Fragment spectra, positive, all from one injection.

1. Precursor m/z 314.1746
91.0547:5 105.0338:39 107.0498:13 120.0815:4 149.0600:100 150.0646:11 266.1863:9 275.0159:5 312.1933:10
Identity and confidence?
Composition C19H24NO3+; not identified further. Confidence 0.96. It comes off at 3.2 min.

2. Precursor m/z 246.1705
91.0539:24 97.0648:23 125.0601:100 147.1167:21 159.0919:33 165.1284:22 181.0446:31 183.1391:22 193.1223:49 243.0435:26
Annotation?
Ion C12H24NO4+, likely [M+NH4]+ of C12H20O4; structure open. Confidence 0.95. It comes off at 3.2 min.

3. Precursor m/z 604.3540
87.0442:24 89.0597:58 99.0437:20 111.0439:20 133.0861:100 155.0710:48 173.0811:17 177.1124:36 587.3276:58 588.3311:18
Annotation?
Ion C26H54NO14+, likely [M+NH4]+ of C26H50O14; structure open. Confidence 0.95. It comes off at 3.3 min.

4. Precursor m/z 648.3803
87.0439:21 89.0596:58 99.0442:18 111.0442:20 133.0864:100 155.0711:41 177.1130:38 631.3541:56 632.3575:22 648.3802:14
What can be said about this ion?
Ion C28H58NO15+, likely [M+NH4]+ of C28H54O15; structure open. Confidence 0.94. It comes off at 3.3 min.
Possible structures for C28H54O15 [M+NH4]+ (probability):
OCCOCCOCCOCCOCCOCCOC1COC2C(OCCOCCOCCOCCOCCO)COC12 (in silico) (0.08)
O=C(O)CCCCC(=O)OCCOCCOCCOCCOCCOCCOCCOCCOCCOCCOCCO (0.05)
none of these (0.87)

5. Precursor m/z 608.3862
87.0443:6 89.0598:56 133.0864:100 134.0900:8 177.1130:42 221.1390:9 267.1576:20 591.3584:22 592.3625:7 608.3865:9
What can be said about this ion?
Formula C26H54O14, ion [M+NH4]+. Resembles HO-PEG13-OH (OCCOCCOCCOCCOCCOCCOCCOCCOCCOCCOCCOCCOCCO) but not peak for peak; possibly an isomer. It comes off at 3.4 min.

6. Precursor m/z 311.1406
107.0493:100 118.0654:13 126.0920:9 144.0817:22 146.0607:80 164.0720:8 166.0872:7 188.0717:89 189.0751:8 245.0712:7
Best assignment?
Ion C18H19N2O3+, likely [M+H]+ of C18H18N2O3; structure open. Confidence 0.98. It comes off at 3.4 min.
Possible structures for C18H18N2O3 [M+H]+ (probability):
O=C(O)C(Cc1c[nH]c2ccccc12)NCc1ccc(O)cc1 (0.30)
none of these (0.70)

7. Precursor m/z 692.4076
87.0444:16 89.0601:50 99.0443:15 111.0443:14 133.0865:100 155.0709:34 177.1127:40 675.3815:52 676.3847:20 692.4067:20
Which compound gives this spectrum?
Ion C30H62NO16+, likely [M+NH4]+ of C30H58O16; structure open. Confidence 0.92. It comes off at 3.4 min.
Possible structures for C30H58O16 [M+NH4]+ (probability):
OCCOCCOCCOCCOCCOCCOC1COC2C(OCCOCCOCCOCCOCCOCCO)COC12 (in silico) (0.08)
O=C(O)CCCCC(=O)OCCOCCOCCOCCOCCOCCOCCOCCOCCOCCOCCOCCO (0.04)
O=C(CCCCC(=O)OCCOCCOCCOCCOCCOCCO)OCCOCCOCCOCCOCCOCCO (in silico) (0.03)
none of these (0.85)

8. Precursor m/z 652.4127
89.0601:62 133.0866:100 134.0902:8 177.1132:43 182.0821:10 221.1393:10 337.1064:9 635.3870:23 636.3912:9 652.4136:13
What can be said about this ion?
[M+NH4]+ of C28H58O15. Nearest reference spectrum HO-PEG14-OH, OCCOCCOCCOCCOCCOCCOCCOCCOCCOCCOCCOCCOCCOCCO; the fit is partial, so an isomer is as likely. It comes off at 3.5 min.

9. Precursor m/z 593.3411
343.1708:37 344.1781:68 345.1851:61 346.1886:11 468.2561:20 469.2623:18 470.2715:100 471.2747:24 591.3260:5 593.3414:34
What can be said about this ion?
Ion C33H45N4O6+, likely [M+H]+ of C33H44N4O6; structure open. Likely class: Tetrapyrroles and derivatives. Confidence 0.99. It comes off at 4.0 min.
Possible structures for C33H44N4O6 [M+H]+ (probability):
Urobilinogen, CCC1=C(C)C(Cc2[nH]c(Cc3[nH]c(CC4NC(=O)C(C)=C4CC)c(C)c3CCC(=O)O)c(CCC(=O)O)c2C)NC1=O (0.49)
CCC1=C(C)C(Cc2[nH]c(Cc3[nH]c(CC4NC(=O)C(CC)=C4C)c(C)c3CCC(=O)O)c(CCC(=O)O)c2C)NC1=O (0.03)
CCC=C(C)C(Cc1[nH]c(C=C2N=C(CC3NC(=O)C(C)=C3CC)C(C)=C2CCC(=O)O)c(CCC(=O)O)c1C)NC=O (0.03)
none of these (0.45)

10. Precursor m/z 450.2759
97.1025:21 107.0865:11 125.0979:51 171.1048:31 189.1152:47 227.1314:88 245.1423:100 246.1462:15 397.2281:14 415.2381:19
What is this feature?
Composition C21H40NO9+; not identified further. Likely class: Glycerolipids. Confidence 1.00. It comes off at 4.8 min.

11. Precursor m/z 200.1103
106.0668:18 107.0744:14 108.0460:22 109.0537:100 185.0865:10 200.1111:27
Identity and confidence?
Precursor ion composition C10H18NOS+; no structure assigned. It comes off at 5.1 min.

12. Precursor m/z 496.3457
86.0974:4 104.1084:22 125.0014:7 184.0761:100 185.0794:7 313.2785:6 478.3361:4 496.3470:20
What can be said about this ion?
Composition C24H51NO7P+; not identified further. Likely class: Glycerophospholipids. Confidence 0.99. It comes off at 6.4 min.

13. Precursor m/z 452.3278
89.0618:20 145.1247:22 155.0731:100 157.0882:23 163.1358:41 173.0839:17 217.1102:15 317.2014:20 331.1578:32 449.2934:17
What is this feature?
Composition C22H46NO8+; not identified further. Confidence 1.00. It comes off at 6.7 min.

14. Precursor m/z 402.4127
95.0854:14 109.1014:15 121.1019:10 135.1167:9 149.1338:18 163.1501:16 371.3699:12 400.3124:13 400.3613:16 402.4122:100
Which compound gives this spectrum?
Composition C28H52N+; not identified further. Likely class: Steroids and steroid derivatives. Confidence 1.00. It comes off at 8.8 min.

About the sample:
Source: Homo sapiens
Instrument: impact
Study design: Fecal metabolomics of children and adolescents with type 1 diabetes compared with healthy controls. Stool extracts were analysed by untargeted LC-MS/MS, with solvent, resuspension and no-injection blanks and standard mixes as controls.
Run details: material: feces; clinical group: type 1 diabetes; method: C18 reverse phase, positive ESI, Bruker Maxis Impact; extract: methanol-water (1:1)
Title: SEED Grants - - Fecal
Keywords: GNPS, SEED Grants, Metabolomics, Fecal
